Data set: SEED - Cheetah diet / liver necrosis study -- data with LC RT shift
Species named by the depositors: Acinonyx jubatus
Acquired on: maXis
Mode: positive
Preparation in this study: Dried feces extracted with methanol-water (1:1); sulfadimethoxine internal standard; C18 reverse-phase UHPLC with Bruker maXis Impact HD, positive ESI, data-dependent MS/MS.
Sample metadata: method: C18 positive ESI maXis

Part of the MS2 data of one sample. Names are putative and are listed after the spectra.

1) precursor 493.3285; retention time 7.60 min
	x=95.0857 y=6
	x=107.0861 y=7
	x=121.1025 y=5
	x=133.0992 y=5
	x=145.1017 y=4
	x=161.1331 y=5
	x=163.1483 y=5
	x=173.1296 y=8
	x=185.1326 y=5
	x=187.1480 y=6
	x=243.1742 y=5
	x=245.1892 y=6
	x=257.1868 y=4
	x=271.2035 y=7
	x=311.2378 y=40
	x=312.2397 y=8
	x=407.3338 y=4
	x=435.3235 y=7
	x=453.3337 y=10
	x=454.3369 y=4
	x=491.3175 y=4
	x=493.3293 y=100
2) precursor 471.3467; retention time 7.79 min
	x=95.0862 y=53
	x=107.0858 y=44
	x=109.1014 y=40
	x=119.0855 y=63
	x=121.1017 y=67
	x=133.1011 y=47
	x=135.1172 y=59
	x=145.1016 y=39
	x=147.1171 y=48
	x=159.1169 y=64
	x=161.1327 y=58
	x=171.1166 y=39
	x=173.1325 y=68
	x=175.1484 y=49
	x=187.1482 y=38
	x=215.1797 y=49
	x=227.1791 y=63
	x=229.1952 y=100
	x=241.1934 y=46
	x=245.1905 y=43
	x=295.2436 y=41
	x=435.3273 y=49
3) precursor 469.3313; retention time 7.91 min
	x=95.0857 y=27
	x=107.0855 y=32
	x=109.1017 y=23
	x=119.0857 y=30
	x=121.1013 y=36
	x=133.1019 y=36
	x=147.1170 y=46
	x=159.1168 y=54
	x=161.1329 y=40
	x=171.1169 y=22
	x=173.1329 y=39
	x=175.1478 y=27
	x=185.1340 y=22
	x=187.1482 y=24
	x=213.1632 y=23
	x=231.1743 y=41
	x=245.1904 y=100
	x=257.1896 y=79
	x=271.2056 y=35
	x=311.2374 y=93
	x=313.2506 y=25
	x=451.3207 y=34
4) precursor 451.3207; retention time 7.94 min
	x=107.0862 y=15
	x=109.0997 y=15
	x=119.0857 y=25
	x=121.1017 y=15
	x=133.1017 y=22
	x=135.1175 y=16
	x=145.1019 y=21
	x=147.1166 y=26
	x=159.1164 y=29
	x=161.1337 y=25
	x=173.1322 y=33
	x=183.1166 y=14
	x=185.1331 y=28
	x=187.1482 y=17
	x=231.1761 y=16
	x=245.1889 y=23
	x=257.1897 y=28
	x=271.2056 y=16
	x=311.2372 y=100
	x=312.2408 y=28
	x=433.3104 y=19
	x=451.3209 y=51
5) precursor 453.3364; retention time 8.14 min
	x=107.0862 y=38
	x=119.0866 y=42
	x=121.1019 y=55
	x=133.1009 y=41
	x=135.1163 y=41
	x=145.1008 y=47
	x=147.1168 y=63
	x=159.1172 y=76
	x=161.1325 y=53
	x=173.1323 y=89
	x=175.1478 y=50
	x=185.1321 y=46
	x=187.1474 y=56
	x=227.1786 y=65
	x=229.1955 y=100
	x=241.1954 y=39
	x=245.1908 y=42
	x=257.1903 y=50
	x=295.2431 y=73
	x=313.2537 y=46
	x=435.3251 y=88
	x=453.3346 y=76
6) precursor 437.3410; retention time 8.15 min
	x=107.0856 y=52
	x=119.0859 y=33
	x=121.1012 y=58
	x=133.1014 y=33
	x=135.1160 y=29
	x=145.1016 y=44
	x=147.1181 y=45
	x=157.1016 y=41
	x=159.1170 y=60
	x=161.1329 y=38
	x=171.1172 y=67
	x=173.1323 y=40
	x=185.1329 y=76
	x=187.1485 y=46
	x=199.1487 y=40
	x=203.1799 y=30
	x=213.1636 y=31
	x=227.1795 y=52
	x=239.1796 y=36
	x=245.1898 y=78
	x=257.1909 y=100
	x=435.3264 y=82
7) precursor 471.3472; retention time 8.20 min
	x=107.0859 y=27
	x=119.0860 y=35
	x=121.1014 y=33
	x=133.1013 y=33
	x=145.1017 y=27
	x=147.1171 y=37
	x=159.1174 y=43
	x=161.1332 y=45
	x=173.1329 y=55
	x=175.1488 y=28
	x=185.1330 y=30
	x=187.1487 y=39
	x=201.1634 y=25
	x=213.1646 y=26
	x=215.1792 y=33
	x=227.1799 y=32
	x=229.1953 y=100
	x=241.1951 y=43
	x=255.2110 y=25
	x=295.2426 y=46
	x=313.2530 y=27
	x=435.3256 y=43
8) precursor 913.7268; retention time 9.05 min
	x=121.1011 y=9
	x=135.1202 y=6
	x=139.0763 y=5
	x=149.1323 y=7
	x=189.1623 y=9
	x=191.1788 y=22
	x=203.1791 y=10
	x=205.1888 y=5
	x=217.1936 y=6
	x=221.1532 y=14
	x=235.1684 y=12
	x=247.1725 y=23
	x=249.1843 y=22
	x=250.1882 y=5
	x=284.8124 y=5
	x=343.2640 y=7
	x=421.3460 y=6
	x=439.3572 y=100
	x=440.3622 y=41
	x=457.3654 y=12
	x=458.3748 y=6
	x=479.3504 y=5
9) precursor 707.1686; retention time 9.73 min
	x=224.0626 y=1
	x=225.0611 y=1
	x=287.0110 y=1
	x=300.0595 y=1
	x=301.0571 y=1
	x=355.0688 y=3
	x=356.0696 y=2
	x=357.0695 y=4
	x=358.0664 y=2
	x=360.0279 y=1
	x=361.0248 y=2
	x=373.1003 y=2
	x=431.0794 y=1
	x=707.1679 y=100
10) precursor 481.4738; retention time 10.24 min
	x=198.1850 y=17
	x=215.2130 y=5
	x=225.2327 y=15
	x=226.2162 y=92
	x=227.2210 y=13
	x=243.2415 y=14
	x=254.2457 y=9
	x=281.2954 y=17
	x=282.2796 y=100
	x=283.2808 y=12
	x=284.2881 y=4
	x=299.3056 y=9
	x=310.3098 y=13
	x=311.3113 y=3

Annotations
1 (493.3285): Likely formula C30H46O4 ([M+Na]+, ion C30H46NaO4+).
Fragment ions: m/z 95.0857 C7H11+; m/z 107.0861 C8H11+; m/z 145.1017 C11H13+; m/z 161.1331 C12H17+; m/z 163.1483 C12H19+; m/z 185.1326 C14H17+; m/z 187.1480 C14H19+; m/z 243.1742 C17H23O+; m/z 245.1892 C17H25O+; m/z 257.1868 C16H26NaO+; m/z 271.2035 C17H28NaO+; m/z 311.2378 C22H31O+ loss of C8H15NaO3; m/z 435.3235 C28H44NaO2+ loss of C2H2O2; m/z 493.3293 C30H46NaO4+ precursor
2 (471.3467): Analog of Trametenolic acid (CC(C)=CCCC(C(=O)O)C1CCC2(C)C3=C(CCC12C)C1(C)CCC(O)C(C)(C)C1CC3); mass difference +13.9793, +O -H2. 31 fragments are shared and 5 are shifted. Ion C30H47O4+, neutral C30H46O4. The formula is firmer than the structure.
Fragment ions: m/z 95.0862 C7H11+; m/z 107.0858 C8H11+; m/z 109.1014 C8H13+; m/z 119.0855 C9H11+; m/z 121.1017 C9H13+; m/z 133.1011 C10H13+; m/z 135.1172 C10H15+; m/z 145.1016 C11H13+; m/z 147.1171 C11H15+; m/z 159.1169 C12H15+; m/z 161.1327 C12H17+; m/z 171.1166 C13H15+; m/z 173.1325 C13H17+; m/z 175.1484 C13H19+; m/z 187.1482 C14H19+; m/z 215.1797 C16H23+; m/z 227.1791 C17H23+; m/z 229.1952 C17H25+; m/z 295.2436 C22H31+ loss of C8H16O4; m/z 435.3273 C30H43O2+ loss of 2 H2O
3 (469.3313): The ion is C30H45O4+.
Fragment ions: m/z 95.0857 C7H11+; m/z 107.0855 C8H11+; m/z 109.1017 C8H13+; m/z 119.0857 C9H11+; m/z 121.1013 C9H13+; m/z 133.1019 C10H13+; m/z 147.1170 C11H15+; m/z 159.1168 C12H15+; m/z 161.1329 C12H17+; m/z 171.1169 C13H15+; m/z 173.1329 C13H17+; m/z 175.1478 C13H19+; m/z 187.1482 C14H19+; m/z 213.1632 C16H21+; m/z 231.1743 C16H23O+; m/z 245.1904 C17H25O+; m/z 257.1896 C18H25O+; m/z 271.2056 C19H27O+ loss of C11H18O3; m/z 311.2374 C22H31O+ loss of C8H14O3; m/z 451.3207 C30H43O3+ loss of H2O
4 (451.3207): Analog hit: a known compound | CC(=CCCC(CO)C1CCC2(C)C3=C(CCC12C)C1(C)CCC(=O)C(C)(C)C1CC3)C(=O)O | [M+H-H2O]+ | delta -2.0157 | -H2. 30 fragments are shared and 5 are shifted. That gives C30H43O3+. The link is tentative. May be an in-source fragment of 3.
Fragment ions: m/z 107.0862 C8H11+; m/z 119.0857 C9H11+; m/z 121.1017 C9H13+; m/z 133.1017 C10H13+; m/z 135.1175 C10H15+; m/z 145.1019 C11H13+; m/z 147.1166 C11H15+; m/z 159.1164 C12H15+; m/z 161.1337 C12H17+; m/z 173.1322 C13H17+; m/z 183.1166 C14H15+; m/z 185.1331 C14H17+; m/z 187.1482 C14H19+; m/z 257.1897 C18H25O+ loss of C12H18O2; m/z 271.2056 C19H27O+ loss of C11H16O2; m/z 311.2372 C22H31O+ loss of C8H12O2; m/z 433.3104 C30H41O2+ loss of H2O; m/z 451.3209 C30H43O3+ precursor
5 (453.3364): The ion is C30H45O3+.
Fragment ions: m/z 107.0862 C8H11+; m/z 119.0866 C9H11+; m/z 121.1019 C9H13+; m/z 133.1009 C10H13+; m/z 135.1163 C10H15+; m/z 145.1008 C11H13+; m/z 147.1168 C11H15+; m/z 159.1172 C12H15+; m/z 161.1325 C12H17+; m/z 173.1323 C13H17+; m/z 175.1478 C13H19+; m/z 185.1321 C14H17+; m/z 187.1474 C14H19+; m/z 229.1955 C17H25+; m/z 241.1954 C18H25+; m/z 245.1908 C17H25O+; m/z 257.1903 C18H25O+ loss of C12H20O2; m/z 295.2431 C22H31+ loss of C8H14O3; m/z 313.2537 C22H33O+ loss of C8H12O2; m/z 435.3251 C30H43O2+ loss of H2O; m/z 453.3346 C30H45O3+ precursor
6 (437.3410): The ion is C30H45O2+.
Possible structures for C30H46O3 [M+H-H2O]+ (probability): Elemonic acid, CC(C)=CCCC(C(=O)O)C1CCC2(C)C3=C(CCC12C)C1(C)CCC(=O)C(C)(C)C1CC3, p=0.09; Anwuweizonic acid, CC(=CCCC(C)C1CCC2(C)C3=C(CCC12C)C1(C)CCC(=O)C(C)(C)C1CC3)C(=O)O, p=0.03; not listed, p=0.88
Fragment ions: m/z 107.0856 C8H11+; m/z 119.0859 C9H11+; m/z 121.1012 C9H13+; m/z 133.1014 C10H13+; m/z 135.1160 C10H15+; m/z 145.1016 C11H13+; m/z 157.1016 C12H13+; m/z 159.1170 C12H15+; m/z 161.1329 C12H17+; m/z 171.1172 C13H15+; m/z 173.1323 C13H17+; m/z 185.1329 C14H17+; m/z 187.1485 C14H19+; m/z 199.1487 C15H19+; m/z 203.1799 C15H23+; m/z 213.1636 C16H21+; m/z 227.1795 C17H23+; m/z 239.1796 C18H23+ loss of C12H22O2; m/z 245.1898 C17H25O+ loss of C13H20O; m/z 257.1909 C18H25O+ loss of C12H20O
7 (471.3472): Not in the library, but it fragments like Trametenolic acid (CC(C)=CCCC(C(=O)O)C1CCC2(C)C3=C(CCC12C)C1(C)CCC(O)C(C)(C)C1CC3) offset by +13.9793 = +O -H2. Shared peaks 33, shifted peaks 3. Ion C30H47O4+, neutral C30H46O4. Probably CH2 oxidized to a carbonyl; the site is not known. The scaffold is a hypothesis.
Fragment ions: m/z 107.0859 C8H11+; m/z 119.0860 C9H11+; m/z 121.1014 C9H13+; m/z 133.1013 C10H13+; m/z 145.1017 C11H13+; m/z 147.1171 C11H15+; m/z 159.1174 C12H15+; m/z 161.1332 C12H17+; m/z 173.1329 C13H17+; m/z 175.1488 C13H19+; m/z 185.1330 C14H17+; m/z 187.1487 C14H19+; m/z 201.1634 C15H21+; m/z 213.1646 C16H21+; m/z 215.1792 C16H23+; m/z 227.1799 C17H23+; m/z 229.1953 C17H25+; m/z 241.1951 C18H25+; m/z 255.2110 C19H27+; m/z 295.2426 C22H31+ loss of C8H16O4; m/z 313.2530 C22H33O+ loss of C8H14O3; m/z 435.3256 C30H43O2+ loss of 2 H2O
8 (913.7268): The ion is C60H97O6+.
Fragment ions: m/z 121.1011 C9H13+; m/z 139.0763 C8H11O2+; m/z 149.1323 C11H17+; m/z 191.1788 C14H23+; m/z 203.1791 C15H23+; m/z 221.1532 C14H21O2+; m/z 235.1684 C15H23O2+; m/z 249.1843 C16H25O2+; m/z 343.2640 C23H35O2+; m/z 421.3460 C30H45O+; m/z 439.3572 C30H47O2+; m/z 479.3504 C32H47O3+
9 (707.1686): No confident match or formula.
10 (481.4738): Likely formula C30H60N2O2 ([M+H]+, ion C30H61N2O2+).
Possible structures for C30H60N2O2 [M+H]+ (probability): CCCCCCCCCCCCCCCC(=O)NCCNC(=O)CCCCCCCCCCC (in silico), p=0.18; not listed, p=0.82
Fragment ions: m/z 198.1850 C12H24NO+; m/z 215.2130 C12H27N2O+; m/z 225.2327 C14H29N2+; m/z 226.2162 C14H28NO+; m/z 281.2954 C18H37N2+; m/z 282.2796 C18H36NO+ loss of C12H25NO; m/z 299.3056 C18H39N2O+ loss of C12H22O; m/z 310.3098 C20H40NO+ loss of C10H21NO
